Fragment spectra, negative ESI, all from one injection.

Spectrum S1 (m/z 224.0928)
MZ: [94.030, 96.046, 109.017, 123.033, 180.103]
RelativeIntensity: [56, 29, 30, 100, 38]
annotation: ["C5H4NO-", "C5H6NO-", "C5H3NO2-•", "C6H5NO2-•", "C10H14NO2-"]
Result: Composition C11H14NO4-; not identified further.

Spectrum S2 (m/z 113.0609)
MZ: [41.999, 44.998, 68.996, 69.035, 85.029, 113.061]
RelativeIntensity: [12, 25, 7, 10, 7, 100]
annotation: [null, "CHO2-", null, "C4H5O-", "C4H5O2-", "precursor"]
Result: C6H9O2-; most likely C6H10O2 as [M-H]-. No structure assigned.
Possible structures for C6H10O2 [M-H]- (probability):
  30% 2-Hexenoic acid, CCCC=CC(=O)O
  16% Cyclopentanecarboxylic acid, O=C(O)C1CCCC1
  5% 1-methylcyclobutane-1-carboxylic acid, CC1(C(=O)O)CCC1
  4% 4-Methyl-2-pentenoic acid, CC(C)C=CC(=O)O
  45% none of these

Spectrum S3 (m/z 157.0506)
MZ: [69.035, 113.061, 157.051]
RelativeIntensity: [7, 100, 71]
annotation: ["C4H5O-", "C6H9O2-", "precursor"]
Result: C7H9O4-; most likely C7H10O4 as [M-H]-. No structure assigned.
Possible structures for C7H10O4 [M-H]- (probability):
  10% 4,5-dimethyl-2-oxooxolane-3-carboxylic acid, CC1OC(=O)C(C(=O)O)C1C
  5% 2,3-dimethyl-5-oxooxolane-3-carboxylic acid, CC1OC(=O)CC1(C)C(=O)O
  5% 2,4-dimethyl-5-oxotetrahydrofuran-3-carboxylic acid, CC1OC(=O)C(C)C1C(=O)O
  3% 3,5-dimethyl-2-oxooxolane-3-carboxylic acid, CC1CC(C)(C(=O)O)C(=O)O1
  77% none of these

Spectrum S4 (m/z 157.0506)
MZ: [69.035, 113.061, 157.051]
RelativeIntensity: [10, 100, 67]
annotation: ["C4H5O-", "C6H9O2-", "precursor"]
Result: C7H9O4-; most likely C7H10O4 as [M-H]-. No structure assigned.
Possible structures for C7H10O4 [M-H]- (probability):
  10% 4,5-dimethyl-2-oxooxolane-3-carboxylic acid, CC1OC(=O)C(C(=O)O)C1C
  5% 2,3-dimethyl-5-oxooxolane-3-carboxylic acid, CC1OC(=O)CC1(C)C(=O)O
  5% 2,4-dimethyl-5-oxotetrahydrofuran-3-carboxylic acid, CC1OC(=O)C(C)C1C(=O)O
  3% 3,5-dimethyl-2-oxooxolane-3-carboxylic acid, CC1CC(C)(C(=O)O)C(=O)O1
  77% none of these

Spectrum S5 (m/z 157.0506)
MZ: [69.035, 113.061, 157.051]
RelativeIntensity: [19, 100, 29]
annotation: ["C4H5O-", "C6H9O2-", "precursor"]
Result: C7H9O4-; most likely C7H10O4 as [M-H]-. No structure assigned.
Possible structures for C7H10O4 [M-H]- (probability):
  10% 4,5-dimethyl-2-oxooxolane-3-carboxylic acid, CC1OC(=O)C(C(=O)O)C1C
  5% 2,3-dimethyl-5-oxooxolane-3-carboxylic acid, CC1OC(=O)CC1(C)C(=O)O
  5% 2,4-dimethyl-5-oxotetrahydrofuran-3-carboxylic acid, CC1OC(=O)C(C)C1C(=O)O
  3% 3,5-dimethyl-2-oxooxolane-3-carboxylic acid, CC1CC(C)(C(=O)O)C(=O)O1
  77% none of these

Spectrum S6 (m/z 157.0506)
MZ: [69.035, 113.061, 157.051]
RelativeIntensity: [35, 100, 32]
annotation: ["C4H5O-", "C6H9O2-", "precursor"]
Result: C7H9O4-; most likely C7H10O4 as [M-H]-. No structure assigned.
Possible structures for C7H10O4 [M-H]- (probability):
  10% 4,5-dimethyl-2-oxooxolane-3-carboxylic acid, CC1OC(=O)C(C(=O)O)C1C
  5% 2,3-dimethyl-5-oxooxolane-3-carboxylic acid, CC1OC(=O)CC1(C)C(=O)O
  5% 2,4-dimethyl-5-oxotetrahydrofuran-3-carboxylic acid, CC1OC(=O)C(C)C1C(=O)O
  3% 3,5-dimethyl-2-oxooxolane-3-carboxylic acid, CC1CC(C)(C(=O)O)C(=O)O1
  77% none of these

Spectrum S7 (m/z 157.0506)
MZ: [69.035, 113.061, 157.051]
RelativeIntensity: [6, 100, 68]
annotation: ["C4H5O-", "C6H9O2-", "precursor"]
Result: C7H9O4-; most likely C7H10O4 as [M-H]-. No structure assigned.
Possible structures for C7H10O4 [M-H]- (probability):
  10% 4,5-dimethyl-2-oxooxolane-3-carboxylic acid, CC1OC(=O)C(C(=O)O)C1C
  5% 2,3-dimethyl-5-oxooxolane-3-carboxylic acid, CC1OC(=O)CC1(C)C(=O)O
  5% 2,4-dimethyl-5-oxotetrahydrofuran-3-carboxylic acid, CC1OC(=O)C(C)C1C(=O)O
  3% 3,5-dimethyl-2-oxooxolane-3-carboxylic acid, CC1CC(C)(C(=O)O)C(=O)O1
  77% none of these

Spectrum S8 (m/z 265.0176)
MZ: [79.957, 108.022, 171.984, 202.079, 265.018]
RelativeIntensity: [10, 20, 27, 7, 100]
annotation: [null, "C6H4O2-•", "C6H4O4S-•", null, "precursor"]
Result: C12H9O5S-; most likely C12H10O5S as [M-H]-. No structure assigned. Class: Benzene and substituted derivatives.
Possible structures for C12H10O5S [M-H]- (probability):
  48% 4-(4-hydroxyphenoxy)benzenesulfonic acid, O=S(=O)(O)c1ccc(Oc2ccc(O)cc2)cc1
  4% 4-(2-hydroxyphenoxy)benzenesulfonic acid, O=S(=O)(O)c1ccc(Oc2ccccc2O)cc1
  48% none of these

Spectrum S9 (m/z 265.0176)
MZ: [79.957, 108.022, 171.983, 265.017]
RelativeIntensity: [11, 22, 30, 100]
annotation: [null, "C6H4O2-•", "C6H4O4S-•", "precursor"]
Result: C12H9O5S-; most likely C12H10O5S as [M-H]-. No structure assigned.
Possible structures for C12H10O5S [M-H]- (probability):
  48% 4-(4-hydroxyphenoxy)benzenesulfonic acid, O=S(=O)(O)c1ccc(Oc2ccc(O)cc2)cc1
  4% 4-(2-hydroxyphenoxy)benzenesulfonic acid, O=S(=O)(O)c1ccc(Oc2ccccc2O)cc1
  48% none of these

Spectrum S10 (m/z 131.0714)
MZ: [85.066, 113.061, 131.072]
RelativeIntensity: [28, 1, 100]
annotation: ["C5H9O-", null, "precursor"]
Result: Composition C6H11O3-; not identified further.

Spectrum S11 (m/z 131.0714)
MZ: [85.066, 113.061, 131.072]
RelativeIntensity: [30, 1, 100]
annotation: ["C5H9O-", null, "precursor"]
Result: Composition C6H11O3-; not identified further.

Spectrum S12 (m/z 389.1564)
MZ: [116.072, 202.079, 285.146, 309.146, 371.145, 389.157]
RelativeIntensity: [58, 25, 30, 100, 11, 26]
annotation: ["C5H10NO2-", null, "C13H21N2O5-", "C15H21N2O5-", "C16H23N2O8-", "precursor"]
Result: Ion formula probably C16H25N2O9-.

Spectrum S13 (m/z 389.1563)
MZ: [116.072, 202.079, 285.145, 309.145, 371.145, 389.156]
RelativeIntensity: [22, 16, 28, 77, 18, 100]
annotation: ["C5H10NO2-", null, "C13H21N2O5-", "C15H21N2O5-", "C16H23N2O8-", "precursor"]
Result: Ion formula probably C16H25N2O9-.

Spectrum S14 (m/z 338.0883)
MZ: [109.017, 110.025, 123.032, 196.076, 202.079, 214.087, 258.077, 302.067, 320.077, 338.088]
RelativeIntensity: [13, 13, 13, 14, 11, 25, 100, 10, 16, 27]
annotation: ["C5H3NO2-•", "C5H4NO2-", "C6H5NO2-•", "C13H10NO-", null, "C13H12NO2-", "C14H12NO4-", "C15H12NO6-", "C15H14NO7-", "precursor"]
Result: C15H16NO8-; most likely C15H17NO8 as [M-H]-. No structure assigned.
Possible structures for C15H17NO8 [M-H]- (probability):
  30% O=C(O)CC(O)(CC(=O)NC(Cc1ccccc1)C(=O)O)C(=O)O
  30% O=C(O)CC(O)(CC(=O)O)C(=O)NC(Cc1ccccc1)C(=O)O
  40% none of these

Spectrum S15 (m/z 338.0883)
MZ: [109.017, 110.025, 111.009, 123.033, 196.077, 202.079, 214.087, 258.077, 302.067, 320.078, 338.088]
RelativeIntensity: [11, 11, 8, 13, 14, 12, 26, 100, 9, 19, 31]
annotation: ["C5H3NO2-•", "C5H4NO2-", "C5H3O3-", "C6H5NO2-•", "C13H10NO-", null, "C13H12NO2-", "C14H12NO4-", "C15H12NO6-", "C15H14NO7-", "precursor"]
Result: C15H16NO8-; most likely C15H17NO8 as [M-H]-. No structure assigned. Class: Carboxylic acids and derivatives.
Possible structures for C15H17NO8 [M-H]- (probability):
  30% O=C(O)CC(O)(CC(=O)NC(Cc1ccccc1)C(=O)O)C(=O)O
  30% O=C(O)CC(O)(CC(=O)O)C(=O)NC(Cc1ccccc1)C(=O)O
  40% none of these

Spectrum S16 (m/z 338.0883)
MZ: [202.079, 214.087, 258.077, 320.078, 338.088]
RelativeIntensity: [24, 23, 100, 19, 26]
annotation: [null, "C13H12NO2-", "C14H12NO4-", "C15H14NO7-", "precursor"]
Result: C15H16NO8-; most likely C15H17NO8 as [M-H]-. No structure assigned. Class: Carboxylic acids and derivatives.
Possible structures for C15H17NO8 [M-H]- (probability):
  11% O=C(O)CC(O)(CC(=O)O)C(=O)NC(Cc1ccccc1)C(=O)O
  5% O=C(O)CC(O)(CC(=O)NC(Cc1ccccc1)C(=O)O)C(=O)O
  84% none of these

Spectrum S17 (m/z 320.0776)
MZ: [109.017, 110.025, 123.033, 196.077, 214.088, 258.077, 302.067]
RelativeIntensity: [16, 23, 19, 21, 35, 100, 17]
annotation: ["C5H3NO2-•", "C5H4NO2-", "C6H5NO2-•", "C13H10NO-", "C13H12NO2-", "C14H12NO4-", "C15H12NO6-"]
Result: Composition C15H14NO7-; not identified further.

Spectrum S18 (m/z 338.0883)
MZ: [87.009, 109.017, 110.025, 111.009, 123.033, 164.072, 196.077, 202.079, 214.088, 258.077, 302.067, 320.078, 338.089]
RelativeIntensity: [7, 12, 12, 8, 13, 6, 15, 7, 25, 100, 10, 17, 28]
annotation: ["C3H3O3-", "C5H3NO2-•", "C5H4NO2-", "C5H3O3-", "C6H5NO2-•", "C9H10NO2-", "C13H10NO-", null, "C13H12NO2-", "C14H12NO4-", "C15H12NO6-", "C15H14NO7-", "precursor"]
Result: C15H16NO8-; most likely C15H17NO8 as [M-H]-. No structure assigned. Class: Carboxylic acids and derivatives.
Possible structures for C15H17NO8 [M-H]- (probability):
  30% O=C(O)CC(O)(CC(=O)NC(Cc1ccccc1)C(=O)O)C(=O)O
  30% O=C(O)CC(O)(CC(=O)O)C(=O)NC(Cc1ccccc1)C(=O)O
  40% none of these

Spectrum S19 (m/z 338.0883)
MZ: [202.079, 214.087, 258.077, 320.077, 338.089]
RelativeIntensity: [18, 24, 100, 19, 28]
annotation: [null, "C13H12NO2-", "C14H12NO4-", "C15H14NO7-", "precursor"]
Result: C15H16NO8-; most likely C15H17NO8 as [M-H]-. No structure assigned. Class: Carboxylic acids and derivatives.
Possible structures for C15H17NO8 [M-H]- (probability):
  11% O=C(O)CC(O)(CC(=O)O)C(=O)NC(Cc1ccccc1)C(=O)O
  5% O=C(O)CC(O)(CC(=O)NC(Cc1ccccc1)C(=O)O)C(=O)O
  84% none of these

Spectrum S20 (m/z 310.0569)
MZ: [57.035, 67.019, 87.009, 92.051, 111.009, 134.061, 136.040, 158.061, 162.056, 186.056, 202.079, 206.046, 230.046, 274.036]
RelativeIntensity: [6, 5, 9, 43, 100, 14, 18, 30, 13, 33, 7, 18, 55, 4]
annotation: ["C3H5O-", "C4H3O-", "C3H3O3-", "C6H6N-", "C5H3O3-", "C8H8NO-", "C7H6NO2-", "C10H8NO-", "C9H8NO2-", "C11H8NO2-", null, "C10H8NO4-", "C12H8NO4-", "C13H8NO6-"]
Result: C13H12NO8-; most likely C13H13NO8 as [M-H]-. No structure assigned.
Possible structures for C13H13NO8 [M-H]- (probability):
  20% O=C(O)CC(O)(CC(=O)Nc1ccccc1C(=O)O)C(=O)O (in silico)
  80% none of these
